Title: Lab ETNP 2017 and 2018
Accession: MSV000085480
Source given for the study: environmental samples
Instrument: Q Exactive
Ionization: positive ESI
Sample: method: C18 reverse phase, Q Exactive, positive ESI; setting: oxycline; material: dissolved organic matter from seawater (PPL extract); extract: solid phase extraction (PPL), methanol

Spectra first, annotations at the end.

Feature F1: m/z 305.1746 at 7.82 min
81.070 37 "C6H9+"
107.086 19 "C8H11+ loss of C10H14O4"
119.086 26 "C9H11+ loss of C9H14O4"
157.101 18 "C12H13+ loss of C6H12O4"
159.117 29 "C12H15+ loss of C6H10O4"
171.117 27 "C13H15+ loss of C5H10O4"
199.147 20 "C15H19+ loss of C3H6O4"
213.128 19 "C15H17O+ loss of C3H8O3"
225.111 20 "C12H17O4+ loss of C6H8"
227.142 19
241.158 23 "C17H21O+ loss of CH2O2 + H2O"
245.153 29 "C16H21O2+ loss of C2H4O2"
259.133 21 "C16H19O3+ loss of C2H6O"
259.169 47 "C17H23O2+ loss of CH2O2"
269.153 20 "C18H21O2+ loss of 2 H2O"
287.128 31
287.164 50 "C18H23O3+ loss of H2O"
305.174 100 "precursor"
Feature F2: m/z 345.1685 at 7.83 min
107.086 4 "C8H11+"
159.116 4 "C12H15+ loss of C8H10O5"
171.117 3 "C13H15+ loss of C7H10O5"
195.117 4 "C15H15+ loss of C5H10O5"
221.133 3 "C17H17+ loss of C3H8O5"
229.122 3 "C15H17O2+ loss of C5H8O3"
239.143 4 "C17H19O+ loss of C3H6O4"
243.140 3
253.159 3 "C18H21O+ loss of C2H4O4"
267.139 4 "C18H19O2+ loss of C2H6O3"
271.170 3
281.153 7 "C19H21O2+ loss of CH2O2 + H2O"
299.164 10 "C19H23O3+ loss of CH2O2"
309.148 4 "C20H21O3+ loss of 2 H2O"
327.123 4
327.159 16 "C20H23O4+ loss of H2O"
327.197 4
345.168 100 "precursor"
Feature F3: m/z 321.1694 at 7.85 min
133.101 18 "C10H13+ loss of C8H12O5"
151.075 22 "C9H11O2+ loss of C9H14O3"
157.102 16 "C12H13+ loss of C6H12O5"
171.117 15 "C13H15+ loss of C5H10O5"
173.132 23 "C13H17+ loss of C5H8O5"
187.148 17 "C14H19+ loss of C4H6O5"
197.133 18 "C15H17+ loss of C3H8O5"
201.127 18 "C14H17O+ loss of C4H8O4"
215.143 28 "C15H19O+ loss of C3H6O4"
229.159 21 "C16H21O+ loss of C2H4O4"
243.138 34 "C16H19O2+ loss of C2H6O3"
257.153 45 "C17H21O2+ loss of CH2O2 + H2O"
261.151 24
261.185 56
275.164 40 "C17H23O3+ loss of CH2O2"
285.148 24 "C18H21O3+ loss of 2 H2O"
303.159 66 "C18H23O4+ loss of H2O"
321.169 100 "precursor"
Feature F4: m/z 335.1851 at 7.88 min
83.049 24 "C5H7O+"
119.086 16 "C9H11+"
133.101 23 "C10H13+"
145.101 19 "C11H13+ loss of C8H14O5"
157.101 17 "C12H13+ loss of C7H14O5"
159.117 20 "C12H15+ loss of C7H12O5"
173.096 17 "C12H13O+ loss of C7H14O4"
173.131 18
187.112 25 "C13H15O+ loss of C6H12O4"
201.127 17 "C14H17O+ loss of C5H10O4"
243.175 16 "C17H23O+ loss of C2H4O4"
257.153 20 "C17H21O2+ loss of C2H6O3"
271.169 53 "C18H23O2+ loss of CH2O2 + H2O"
289.143 16 "C17H21O4+ loss of C2H6O"
289.180 24 "C18H25O3+ loss of CH2O2"
299.164 33 "C19H23O3+ loss of 2 H2O"
317.175 79 "C19H25O4+ loss of H2O"
335.185 100 "precursor"
Feature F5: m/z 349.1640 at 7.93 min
105.070 15 "C8H9+"
107.085 12 "C8H11+"
123.080 16 "C8H11O+"
145.101 14 "C11H13+"
215.107 12 "C14H15O2+ loss of C5H10O4"
231.138 14 "C15H19O2+ loss of C4H6O4"
243.138 13 "C16H19O2+ loss of C3H6O4"
257.154 12 "C17H21O2+ loss of C2H4O4"
275.127 22 "C16H19O4+ loss of C3H6O2"
285.153 20
285.181 20
303.159 15 "C18H23O4+ loss of CH2O2"
303.196 19
313.180 13
317.137 12
331.153 31 "C19H23O5+ loss of H2O"
331.191 28
349.163 100 "precursor"
Feature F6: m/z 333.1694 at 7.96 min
107.085 9 "C8H11+"
119.086 8 "C9H11+"
121.101 8 "C9H13+"
133.101 8 "C10H13+"
157.101 9 "C12H13+ loss of C7H12O5"
171.117 9 "C13H15+ loss of C6H10O5"
199.148 8 "C15H19+ loss of C4H6O5"
213.128 11 "C15H17O+ loss of C4H8O4"
227.143 10 "C16H19O+ loss of C3H6O4"
241.158 14 "C17H21O+ loss of C2H4O4"
255.138 8 "C17H19O2+ loss of C2H6O3"
269.154 20 "C18H21O2+ loss of CH2O2 + H2O"
273.148 8 "C17H21O3+ loss of C2H4O2"
287.164 24 "C18H23O3+ loss of CH2O2"
297.149 15 "C19H21O3+ loss of 2 H2O"
315.159 34 "C19H23O4+ loss of H2O"
315.196 12
333.168 100 "precursor"
Feature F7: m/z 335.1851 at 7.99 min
107.086 18 "C8H11+"
119.086 21 "C9H11+"
121.101 24 "C9H13+"
133.101 22 "C10H13+"
145.101 21 "C11H13+ loss of C8H14O5"
159.117 25 "C12H15+ loss of C7H12O5"
171.117 18 "C13H15+ loss of C6H12O5"
175.111 23 "C12H15O+ loss of C7H12O4"
211.148 19 "C16H19+ loss of C3H8O5"
229.159 22 "C16H21O+ loss of C3H6O4"
253.158 21 "C18H21O+ loss of CH6O4"
257.154 18 "C17H21O2+ loss of C2H6O3"
271.170 44 "C18H23O2+ loss of CH2O2 + H2O"
289.180 50 "C18H25O3+ loss of CH2O2"
299.164 23 "C19H23O3+ loss of 2 H2O"
317.138 32
317.175 65 "C19H25O4+ loss of H2O"
335.184 100 "precursor"
Feature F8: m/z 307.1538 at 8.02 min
83.049 54 "C5H7O+"
107.086 15 "C8H11+"
109.101 14 "C8H13+ loss of C9H10O5"
111.044 13 "C6H7O2+ loss of C11H16O3"
119.086 17 "C9H11+ loss of C8H12O5"
133.101 33 "C10H13+ loss of C7H10O5"
145.101 18 "C11H13+ loss of C6H10O5"
147.081 16 "C10H11O+ loss of C7H12O4"
159.117 21 "C12H15+ loss of C5H8O5"
161.096 20 "C11H13O+ loss of C6H10O4"
187.112 14 "C13H15O+ loss of C4H8O4"
243.138 19 "C16H19O2+ loss of CH2O2 + H2O"
245.154 35 "C16H21O2+ loss of CH2O3"
261.149 17 "C16H21O3+ loss of CH2O2"
261.186 15
289.144 30 "C17H21O4+ loss of H2O"
289.181 16
307.153 100 "precursor"
Feature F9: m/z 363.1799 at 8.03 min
119.085 12 "C9H11+"
187.112 12 "C13H15O+ loss of C7H12O5"
197.133 13 "C15H17+ loss of C5H10O6"
215.107 13 "C14H15O2+ loss of C6H12O4"
253.158 13
257.154 22 "C17H21O2+ loss of C3H6O4"
267.139 12 "C18H19O2+ loss of C2H8O4"
271.169 25 "C18H23O2+ loss of C2H4O4"
281.154 13 "C19H21O2+ loss of CH6O4"
285.150 15
299.164 34 "C19H23O3+ loss of CH2O2 + H2O"
301.179 13 "C19H25O3+ loss of CH2O3"
303.159 12 "C18H23O4+ loss of C2H4O2"
317.176 25 "C19H25O4+ loss of CH2O2"
327.159 32 "C20H23O4+ loss of 2 H2O"
331.152 22
345.170 49 "C20H25O5+ loss of H2O"
363.179 100 "precursor"
Feature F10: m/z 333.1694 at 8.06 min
107.086 9 "C8H11+"
145.101 9 "C11H13+ loss of C8H12O5"
157.101 11 "C12H13+ loss of C7H12O5"
171.117 11 "C13H15+ loss of C6H10O5"
187.112 9 "C13H15O+ loss of C6H10O4"
213.127 8 "C15H17O+ loss of C4H8O4"
223.149 11 "C17H19+ loss of C2H6O5"
227.143 9 "C16H19O+ loss of C3H6O4"
241.159 17 "C17H21O+ loss of C2H4O4"
269.153 32 "C18H21O2+ loss of CH2O2 + H2O"
273.148 9 "C17H21O3+ loss of C2H4O2"
283.169 16
287.164 94 "C18H23O3+ loss of CH2O2"
297.149 8 "C19H21O3+ loss of 2 H2O"
301.178 28
315.159 22 "C19H23O4+ loss of H2O"
315.196 12
333.169 100 "precursor"
Feature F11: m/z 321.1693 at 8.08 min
107.085 16 "C8H11+"
119.086 18 "C9H11+"
133.101 17 "C10H13+ loss of C8H12O5"
147.117 16 "C11H15+ loss of C7H10O5"
159.117 19 "C12H15+ loss of C6H10O5"
173.133 22 "C13H17+ loss of C5H8O5"
187.148 18 "C14H19+ loss of C4H6O5"
201.127 17 "C14H17O+ loss of C4H8O4"
215.143 16 "C15H19O+ loss of C3H6O4"
217.122 16 "C14H17O2+ loss of C4H8O3"
243.138 24 "C16H19O2+ loss of C2H6O3"
257.154 29 "C17H21O2+ loss of CH2O2 + H2O"
261.148 26 "C16H21O3+ loss of C2H4O2"
275.164 32 "C17H23O3+ loss of CH2O2"
285.148 34 "C18H21O3+ loss of 2 H2O"
303.159 54 "C18H23O4+ loss of H2O"
303.195 20
321.169 100 "precursor"
Feature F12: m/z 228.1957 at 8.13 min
81.070 37 "C6H9+ loss of C7H17NO2"
83.086 34 "C6H11+ loss of C7H15NO2"
93.070 11 "C7H9+ loss of C6H17NO2"
95.086 100 "C7H11+ loss of C6H15NO2"
97.065 10 "C6H9O+ loss of C7H17NO"
97.101 26 "C7H13+ loss of C6H13NO2"
109.101 62 "C8H13+ loss of C5H13NO2"
111.080 11 "C7H11O+ loss of C6H15NO"
119.086 17 "C9H11+ loss of C4H15NO2"
133.101 19 "C10H13+ loss of C3H13NO2"
137.096 8
147.117 12 "C11H15+ loss of C2H11NO2"
149.132 8 "C11H17+ loss of C2H9NO2"
151.148 11 "C11H19+ loss of C2H7NO2"
163.941 8
175.148 66 "C13H19+ loss of 2 H2O + NH3"
193.159 24 "C13H21O+ loss of H2O + NH3"
228.196 12 "precursor"
Feature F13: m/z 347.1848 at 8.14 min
107.086 13 "C8H11+"
119.086 12 "C9H11+"
133.101 12 "C10H13+"
145.101 13 "C11H13+"
157.101 13 "C12H13+ loss of C8H14O5"
171.117 14 "C13H15+ loss of C7H12O5"
173.096 12 "C12H13O+ loss of C8H14O4"
201.127 11 "C14H17O+ loss of C6H10O4"
255.175 12 "C18H23O+ loss of C2H4O4"
269.153 17 "C18H21O2+ loss of C2H6O3"
273.151 11
283.169 36 "C19H23O2+ loss of CH2O2 + H2O"
287.165 12 "C18H23O3+ loss of C2H4O2"
301.135 21
301.180 41 "C19H25O3+ loss of CH2O2"
311.163 14 "C20H23O3+ loss of 2 H2O"
329.174 60 "C20H25O4+ loss of H2O"
347.185 100 "precursor"
Feature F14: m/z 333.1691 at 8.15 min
95.086 8 "C7H11+"
119.086 6 "C9H11+"
133.101 6 "C10H13+"
145.101 7 "C11H13+ loss of C8H12O5"
159.117 7 "C12H15+ loss of C7H10O5"
171.117 10 "C13H15+ loss of C6H10O5"
175.112 6 "C12H15O+ loss of C7H10O4"
199.148 6 "C15H19+ loss of C4H6O5"
213.164 6 "C16H21+ loss of C3H4O5"
269.154 9 "C18H21O2+ loss of CH2O2 + H2O"
273.149 6 "C17H21O3+ loss of C2H4O2"
273.186 7
287.164 17 "C18H23O3+ loss of CH2O2"
287.200 9
297.148 7 "C19H21O3+ loss of 2 H2O"
315.159 19 "C19H23O4+ loss of H2O"
315.196 8
333.168 100 "precursor"
Feature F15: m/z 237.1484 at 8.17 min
107.085 4 "C8H11+ loss of C6H10O3"
121.065 15 "C8H9O+ loss of C6H12O2"
135.117 5 "C10H15+ loss of C4H6O3"
159.117 5 "C12H15+ loss of C2H6O3"
163.112 6 "C11H15O+ loss of C3H6O2"
177.127 95 "C12H17O+ loss of C2H4O2"
191.143 5 "C13H19O+ loss of CH2O2"
205.122 100 "C13H17O2+ loss of CH4O"
237.147 16 "precursor"
Feature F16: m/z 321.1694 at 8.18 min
95.086 20 "C7H11+"
133.101 16 "C10H13+ loss of C8H12O5"
157.101 17 "C12H13+ loss of C6H12O5"
159.117 17 "C12H15+ loss of C6H10O5"
171.117 25 "C13H15+ loss of C5H10O5"
173.133 24 "C13H17+ loss of C5H8O5"
193.086 16 "C11H13O3+ loss of C7H12O2"
201.127 19 "C14H17O+ loss of C4H8O4"
229.159 20 "C16H21O+ loss of C2H4O4"
243.139 22 "C16H19O2+ loss of C2H6O3"
257.154 41 "C17H21O2+ loss of CH2O2 + H2O"
261.148 29 "C16H21O3+ loss of C2H4O2"
275.164 44 "C17H23O3+ loss of CH2O2"
275.200 17
285.148 30 "C18H21O3+ loss of 2 H2O"
303.159 56 "C18H23O4+ loss of H2O"
303.195 17
321.169 100 "precursor"
Feature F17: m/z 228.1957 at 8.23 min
81.070 38 "C6H9+ loss of C7H17NO2"
83.086 37 "C6H11+ loss of C7H15NO2"
93.070 12 "C7H9+ loss of C6H17NO2"
95.085 100 "C7H11+ loss of C6H15NO2"
97.065 8 "C6H9O+ loss of C7H17NO"
97.101 28 "C7H13+ loss of C6H13NO2"
109.101 64 "C8H13+ loss of C5H13NO2"
111.080 10 "C7H11O+ loss of C6H15NO"
119.085 18 "C9H11+ loss of C4H15NO2"
123.117 10 "C9H15+ loss of C4H11NO2"
133.101 21 "C10H13+ loss of C3H13NO2"
137.096 9
147.117 13 "C11H15+ loss of C2H11NO2"
151.148 10 "C11H19+ loss of C2H7NO2"
175.148 69 "C13H19+ loss of 2 H2O + NH3"
193.159 32 "C13H21O+ loss of H2O + NH3"
211.169 8 "C13H23O2+ loss of NH3"
228.196 13 "precursor"
Feature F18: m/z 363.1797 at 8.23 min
107.086 15 "C8H11+"
121.101 12 "C9H13+"
159.117 12 "C12H15+"
171.117 15 "C13H15+ loss of C7H12O6"
225.164 18 "C17H21+ loss of C3H6O6"
229.123 14 "C15H17O2+ loss of C5H10O4"
253.159 17 "C18H21O+ loss of C2H6O5"
255.175 13 "C18H23O+ loss of C2H4O5"
257.153 14 "C17H21O2+ loss of C3H6O4"
271.169 37 "C18H23O2+ loss of C2H4O4"
281.154 24 "C19H21O2+ loss of CH6O4"
285.149 16 "C18H21O3+ loss of C2H6O3"
299.164 70 "C19H23O3+ loss of CH2O2 + H2O"
317.175 99 "C19H25O4+ loss of CH2O2"
327.159 18 "C20H23O4+ loss of 2 H2O"
345.169 55 "C20H25O5+ loss of H2O"
345.206 14
363.179 100 "precursor"
Feature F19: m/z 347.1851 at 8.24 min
95.085 14 "C7H11+"
107.086 13 "C8H11+"
119.086 13 "C9H11+"
131.085 13 "C10H11+"
133.101 12 "C10H13+"
157.101 15 "C12H13+ loss of C8H14O5"
171.117 13 "C13H15+ loss of C7H12O5"
237.163 13 "C18H21+ loss of C2H6O5"
245.116 14
255.175 16 "C18H23O+ loss of C2H4O4"
265.159 12 "C19H21O+ loss of CH6O4"
283.169 29 "C19H23O2+ loss of CH2O2 + H2O"
287.165 13 "C18H23O3+ loss of C2H4O2"
301.180 34 "C19H25O3+ loss of CH2O2"
311.163 22 "C20H23O3+ loss of 2 H2O"
329.139 12
329.174 60 "C20H25O4+ loss of H2O"
347.184 100 "precursor"
Feature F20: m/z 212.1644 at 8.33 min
81.070 26 "C6H9+ loss of C6H13NO2"
83.086 34 "C6H11+ loss of C6H11NO2"
88.953 94
93.070 33 "C7H9+ loss of C5H13NO2"
95.086 15 "C7H11+ loss of C5H11NO2"
97.065 15 "C6H9O+ loss of C6H13NO"
106.963 19
107.085 29 "C8H11+ loss of C4H11NO2"
111.080 12 "C7H11O+ loss of C5H11NO"
121.101 15 "C9H13+ loss of C3H9NO2"
124.974 16
129.979 11
147.990 41
149.132 72 "C11H17+ loss of CH5NO2"
166.159 98 "C11H20N+ loss of CH2O2"
167.143 15 "C11H19O+ loss of CH3NO"
184.169 19 "C11H22NO+ loss of CO"
212.165 100 "precursor"

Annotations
F1 (305.1746): The ion is C18H25O4+.
F2 (345.1685): Best ion formula, uncertain: C20H25O5+.
F3 (321.1694): C18H25O5+; most likely C18H24O5 as [M+H]+. No structure assigned.
F4 (335.1851): The ion is C19H27O5+.
F5 (349.1640): The ion is C19H25O6+.
F6 (333.1694): The ion is C19H25O5+.
F7 (335.1851): The ion is C19H27O5+.
F8 (307.1538): C17H23O5+; most likely C17H22O5 as [M+H]+. No structure assigned.
Ranked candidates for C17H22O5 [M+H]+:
Tenulin, CC1CC2OC(=O)C3(C)C2C(OC3(C)O)C2(C)C(=O)C=CC12, p=0.28
none of these, p=0.72
F9 (363.1799): C20H27O6+; most likely C20H26O6 as [M+H]+. No structure assigned.
F10 (333.1694): The ion is C19H25O5+.
F11 (321.1693): C18H25O5+; most likely C18H24O5 as [M+H]+. No structure assigned.
F12 (228.1957): The ion is C13H26NO2+.
F13 (347.1848): The ion is C20H27O5+.
F14 (333.1691): The ion is C19H25O5+.
F15 (237.1484): The ion is C14H21O3+.
F16 (321.1694): The ion is C18H25O5+.
F17 (228.1957): The ion is C13H26NO2+.
F18 (363.1797): C20H27O6+; most likely C20H26O6 as [M+H]+. No structure assigned.
F19 (347.1851): The ion is C20H27O5+.
F20 (212.1644): The ion is C12H22NO2+.
Ranked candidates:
azacyclotridecane-2,13-dione, O=C1CCCCCCCCCCC(=O)N1 as [M+H]+, p=0.16
12-amino-12-oxododecanoic acid, NC(=O)CCCCCCCCCCC(=O)O as [M+H-H2O]+ (in silico), p=0.09
none of these, p=0.75
